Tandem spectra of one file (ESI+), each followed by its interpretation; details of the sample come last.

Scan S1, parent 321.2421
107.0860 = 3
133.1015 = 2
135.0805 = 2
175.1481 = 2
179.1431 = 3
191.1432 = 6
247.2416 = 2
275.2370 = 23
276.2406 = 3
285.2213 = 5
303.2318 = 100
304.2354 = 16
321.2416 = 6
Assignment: Likely formula C20H32O3 ([M+H]+, ion C20H33O3+). (p = 0.93). tR 19.5 min.

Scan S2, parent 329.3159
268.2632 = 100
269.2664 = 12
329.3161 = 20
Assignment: Ion formula C19H41N2O2+; adduct and structure open. (p = 0.93). tR 19.6 min.
Chance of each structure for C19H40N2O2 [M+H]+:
N,N-dimethyl-3-(tetradecanoylamino)propan-1-amine oxide, CCCCCCCCCCCCCC(=O)NCCC[N+](C)(C)[O-] 35%
none of these 65%

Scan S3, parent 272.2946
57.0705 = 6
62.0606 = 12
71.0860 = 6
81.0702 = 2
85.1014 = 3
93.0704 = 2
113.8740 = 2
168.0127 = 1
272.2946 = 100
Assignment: Ion formula C17H38NO+; adduct and structure open. (p = 1.00). tR 19.6 min.

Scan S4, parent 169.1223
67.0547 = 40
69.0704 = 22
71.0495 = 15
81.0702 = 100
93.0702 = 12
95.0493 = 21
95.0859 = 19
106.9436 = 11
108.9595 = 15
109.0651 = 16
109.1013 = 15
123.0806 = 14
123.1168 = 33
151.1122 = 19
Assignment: Ion formula C10H17O2+; adduct and structure open. (p = 1.00). tR 19.6 min.

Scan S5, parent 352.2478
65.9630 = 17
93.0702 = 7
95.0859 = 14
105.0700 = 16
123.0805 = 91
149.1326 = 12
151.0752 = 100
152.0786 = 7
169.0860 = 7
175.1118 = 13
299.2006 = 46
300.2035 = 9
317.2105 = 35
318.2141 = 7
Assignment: Likely formula C20H30O4 ([M+NH4]+, ion C20H34NO4+). (p = 0.90). tR 19.7 min.

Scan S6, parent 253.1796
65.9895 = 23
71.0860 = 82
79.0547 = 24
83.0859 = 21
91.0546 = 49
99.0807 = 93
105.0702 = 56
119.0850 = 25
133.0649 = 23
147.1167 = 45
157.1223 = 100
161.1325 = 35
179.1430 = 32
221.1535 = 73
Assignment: Ion formula C15H25O3+; adduct and structure open. (p = 0.99). tR 19.7 min.

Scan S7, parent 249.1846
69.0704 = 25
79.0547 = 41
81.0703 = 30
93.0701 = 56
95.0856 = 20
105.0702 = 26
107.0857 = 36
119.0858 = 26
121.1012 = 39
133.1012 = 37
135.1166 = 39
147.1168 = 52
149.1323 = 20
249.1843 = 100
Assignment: Ion formula C16H25O2+; adduct and structure open. (p = 1.00). tR 19.7 min.

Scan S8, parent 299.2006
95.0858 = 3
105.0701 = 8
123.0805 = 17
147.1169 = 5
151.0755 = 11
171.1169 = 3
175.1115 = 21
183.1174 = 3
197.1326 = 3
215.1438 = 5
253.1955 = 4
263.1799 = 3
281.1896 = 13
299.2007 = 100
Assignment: Ion formula C20H27O2+; adduct and structure open. (p = 0.99). tR 19.7 min.

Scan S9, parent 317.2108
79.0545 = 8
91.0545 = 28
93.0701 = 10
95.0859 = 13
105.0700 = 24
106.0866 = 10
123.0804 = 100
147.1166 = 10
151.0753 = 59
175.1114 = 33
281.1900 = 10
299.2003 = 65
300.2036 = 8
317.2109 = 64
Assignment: Ion formula C20H29O3+; adduct and structure open. (p = 0.99). tR 19.7 min.

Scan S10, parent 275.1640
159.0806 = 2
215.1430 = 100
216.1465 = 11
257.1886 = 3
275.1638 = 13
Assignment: Likely formula C17H22O3 ([M+H]+, ion C17H23O3+). (p = 0.92). tR 19.7 min.

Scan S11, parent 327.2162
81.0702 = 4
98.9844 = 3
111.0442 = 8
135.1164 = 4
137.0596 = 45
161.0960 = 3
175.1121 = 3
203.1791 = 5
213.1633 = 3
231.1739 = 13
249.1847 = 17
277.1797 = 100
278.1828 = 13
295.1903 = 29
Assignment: Likely formula C18H30O5 ([M+H]+, ion C18H31O5+). (p = 0.96). tR 19.7 min.
Chance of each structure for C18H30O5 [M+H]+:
11-(2-methoxy-3,4-dimethyl-5-oxofuran-2-yl)undecanoic acid, COC1(CCCCCCCCCCC(=O)O)OC(=O)C(C)=C1C 41%
COC(=O)CCCCCCCCCCC1(O)OC(=O)C(C)=C1C 11%
none of these 48%

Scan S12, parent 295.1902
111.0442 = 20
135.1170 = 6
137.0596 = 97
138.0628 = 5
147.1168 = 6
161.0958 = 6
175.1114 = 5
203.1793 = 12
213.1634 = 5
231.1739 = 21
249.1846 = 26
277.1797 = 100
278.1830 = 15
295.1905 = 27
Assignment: Ion formula C17H27O4+; adduct and structure open. (p = 0.99). tR 19.7 min.

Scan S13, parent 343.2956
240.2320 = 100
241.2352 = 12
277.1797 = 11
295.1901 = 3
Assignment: Ion formula C19H39N2O3+; adduct and structure open. Class: Carboxylic acids and derivatives. (p = 1.00). tR 19.8 min.

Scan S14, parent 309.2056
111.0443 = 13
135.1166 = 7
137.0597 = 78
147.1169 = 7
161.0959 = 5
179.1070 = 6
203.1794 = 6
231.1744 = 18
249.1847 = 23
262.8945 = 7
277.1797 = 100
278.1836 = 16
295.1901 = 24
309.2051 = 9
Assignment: Ion formula C18H29O4+; adduct and structure open. (p = 0.98). tR 19.8 min.

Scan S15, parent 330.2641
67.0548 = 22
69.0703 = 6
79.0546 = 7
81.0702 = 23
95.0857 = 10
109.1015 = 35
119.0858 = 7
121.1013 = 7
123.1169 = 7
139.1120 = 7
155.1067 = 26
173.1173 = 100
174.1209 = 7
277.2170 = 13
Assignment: Ion formula C18H36NO4+; adduct and structure open. (p = 1.00). tR 19.8 min.

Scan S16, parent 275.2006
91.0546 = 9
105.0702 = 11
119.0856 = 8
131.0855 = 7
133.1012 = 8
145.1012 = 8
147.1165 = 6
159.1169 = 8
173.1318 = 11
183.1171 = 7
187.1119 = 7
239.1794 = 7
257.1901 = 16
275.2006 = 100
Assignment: Ion formula C18H27O2+; adduct and structure open. (p = 1.00). tR 19.8 min.

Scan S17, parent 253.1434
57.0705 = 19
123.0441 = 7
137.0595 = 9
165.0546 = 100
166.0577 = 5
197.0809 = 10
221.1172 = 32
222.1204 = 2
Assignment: Likely formula C14H20O4 ([M+H]+, ion C14H21O4+). (p = 0.98). tR 19.9 min.

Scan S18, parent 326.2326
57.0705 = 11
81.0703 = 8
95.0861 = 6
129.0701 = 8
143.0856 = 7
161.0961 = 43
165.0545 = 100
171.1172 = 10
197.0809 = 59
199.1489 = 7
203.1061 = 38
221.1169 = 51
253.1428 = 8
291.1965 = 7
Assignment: Likely formula C18H28O4 ([M+NH4]+, ion C18H32NO4+). (p = 0.93). tR 19.9 min.

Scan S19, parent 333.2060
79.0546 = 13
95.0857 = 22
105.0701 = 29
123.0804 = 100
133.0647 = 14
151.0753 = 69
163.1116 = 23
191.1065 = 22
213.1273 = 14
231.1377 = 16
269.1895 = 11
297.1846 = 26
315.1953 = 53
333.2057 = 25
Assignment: Ion formula C20H29O4+; adduct and structure open. (p = 1.00). tR 19.9 min.

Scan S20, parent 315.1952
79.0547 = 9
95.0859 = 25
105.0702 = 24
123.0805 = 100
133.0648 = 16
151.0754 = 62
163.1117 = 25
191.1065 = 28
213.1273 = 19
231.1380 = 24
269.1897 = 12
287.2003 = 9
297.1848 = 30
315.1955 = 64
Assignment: Ion formula C20H27O3+; adduct and structure open. (p = 0.99). tR 19.9 min.

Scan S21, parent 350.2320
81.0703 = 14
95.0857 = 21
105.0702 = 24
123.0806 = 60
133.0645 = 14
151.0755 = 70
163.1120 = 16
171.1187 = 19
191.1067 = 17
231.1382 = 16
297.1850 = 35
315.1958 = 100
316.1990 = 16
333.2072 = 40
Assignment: Likely formula C20H28O4 ([M+NH4]+, ion C20H32NO4+). (p = 0.97). tR 19.9 min.

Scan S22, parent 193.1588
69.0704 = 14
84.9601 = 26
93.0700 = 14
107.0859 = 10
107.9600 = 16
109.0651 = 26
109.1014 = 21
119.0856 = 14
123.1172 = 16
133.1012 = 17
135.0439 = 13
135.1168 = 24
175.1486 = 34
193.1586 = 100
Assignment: Ion formula C13H21O+; adduct and structure open. (p = 1.00). tR 20.0 min.
Chance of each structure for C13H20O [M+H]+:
Ionone, CC(=O)C=CC1C(C)=CCCC1(C)C 21%
pseudoionone, CC(=O)C=CC=C(C)CCC=C(C)C 10%
7-methyl-4-propan-2-yl-1,3,3a,4,5,7a-hexahydroinden-2-one, CC1=CCC(C(C)C)C2CC(=O)CC12 4%
none of these 65%

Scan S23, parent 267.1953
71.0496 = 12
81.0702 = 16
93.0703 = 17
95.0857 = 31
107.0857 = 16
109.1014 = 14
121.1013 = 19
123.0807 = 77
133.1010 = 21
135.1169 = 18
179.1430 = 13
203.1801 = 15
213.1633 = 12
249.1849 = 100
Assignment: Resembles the [M+H-2H2O]+ spectrum of FA 18:2;O3 (m/z 293.2111); the precursor differs by -C2H2. That gives C16H27O3+. Treat the relationship as a lead only. tR 20.0 min.

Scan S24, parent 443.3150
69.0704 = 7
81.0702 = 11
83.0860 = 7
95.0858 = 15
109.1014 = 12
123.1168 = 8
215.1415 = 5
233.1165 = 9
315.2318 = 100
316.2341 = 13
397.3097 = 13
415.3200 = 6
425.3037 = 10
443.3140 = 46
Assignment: Ion formula C28H43O4+; adduct and structure open. (p = 0.99). tR 20.0 min.

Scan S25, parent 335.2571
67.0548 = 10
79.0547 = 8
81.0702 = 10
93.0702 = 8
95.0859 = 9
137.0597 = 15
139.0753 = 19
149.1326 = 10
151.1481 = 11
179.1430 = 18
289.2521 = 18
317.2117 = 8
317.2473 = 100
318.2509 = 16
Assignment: Ion formula C21H35O3+; adduct and structure open. (p = 0.96). tR 20.1 min.

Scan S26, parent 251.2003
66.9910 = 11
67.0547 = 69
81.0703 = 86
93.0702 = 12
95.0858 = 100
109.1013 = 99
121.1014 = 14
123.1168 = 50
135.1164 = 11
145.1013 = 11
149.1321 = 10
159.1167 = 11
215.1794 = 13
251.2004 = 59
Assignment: Ion formula C16H27O2+; adduct and structure open. Class: Fatty Acyls. (p = 1.00). tR 20.2 min.

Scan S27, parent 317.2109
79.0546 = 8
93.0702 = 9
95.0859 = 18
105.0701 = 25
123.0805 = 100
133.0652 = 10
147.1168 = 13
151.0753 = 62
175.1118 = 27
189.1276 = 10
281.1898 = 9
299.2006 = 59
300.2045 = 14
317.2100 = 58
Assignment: Ion formula C20H29O3+; adduct and structure open. (p = 0.99). tR 20.2 min.

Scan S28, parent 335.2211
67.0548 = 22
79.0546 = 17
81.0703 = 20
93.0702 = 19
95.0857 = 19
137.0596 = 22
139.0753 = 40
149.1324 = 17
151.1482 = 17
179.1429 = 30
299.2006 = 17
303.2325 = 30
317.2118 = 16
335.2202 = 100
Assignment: Unassigned. tR 20.3 min.

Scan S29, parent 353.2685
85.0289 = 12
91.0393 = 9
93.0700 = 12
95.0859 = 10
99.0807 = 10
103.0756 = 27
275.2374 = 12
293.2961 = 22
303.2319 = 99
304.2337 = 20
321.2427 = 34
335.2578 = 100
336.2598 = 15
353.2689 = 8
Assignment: Likely formula C21H36O4 ([M+H]+, ion C21H37O4+). (p = 0.99). tR 20.3 min.

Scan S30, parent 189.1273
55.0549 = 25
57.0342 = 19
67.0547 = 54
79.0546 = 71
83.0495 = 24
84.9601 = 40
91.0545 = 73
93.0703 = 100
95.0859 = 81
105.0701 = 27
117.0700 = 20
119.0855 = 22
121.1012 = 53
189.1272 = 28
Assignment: Ion formula C13H17O+; adduct and structure open. (p = 1.00). tR 20.3 min.

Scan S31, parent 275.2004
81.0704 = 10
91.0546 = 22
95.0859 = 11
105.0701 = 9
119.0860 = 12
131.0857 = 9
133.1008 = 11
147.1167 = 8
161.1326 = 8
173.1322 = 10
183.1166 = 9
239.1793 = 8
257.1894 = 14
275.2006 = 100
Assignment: Ion formula C18H27O2+; adduct and structure open. (p = 1.00). tR 20.3 min.

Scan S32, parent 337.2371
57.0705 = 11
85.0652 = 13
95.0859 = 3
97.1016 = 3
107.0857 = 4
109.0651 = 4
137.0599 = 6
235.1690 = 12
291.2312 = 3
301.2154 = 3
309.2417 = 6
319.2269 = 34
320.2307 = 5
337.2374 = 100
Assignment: Ion formula C20H33O4+; adduct and structure open. (p = 1.00). tR 20.4 min.

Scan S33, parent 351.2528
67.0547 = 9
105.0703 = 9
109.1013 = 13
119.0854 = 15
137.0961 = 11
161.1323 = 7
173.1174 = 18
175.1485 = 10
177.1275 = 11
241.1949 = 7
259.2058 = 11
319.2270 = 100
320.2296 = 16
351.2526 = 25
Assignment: Ion formula C21H35O4+; adduct and structure open. (p = 1.00). tR 20.4 min.

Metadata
Sample origin: Pavona decussata
Acquired on: ThermoTM Q-ExactiveTM mass spectrometer
Preparation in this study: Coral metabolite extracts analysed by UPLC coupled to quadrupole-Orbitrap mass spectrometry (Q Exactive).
Material: coral
Data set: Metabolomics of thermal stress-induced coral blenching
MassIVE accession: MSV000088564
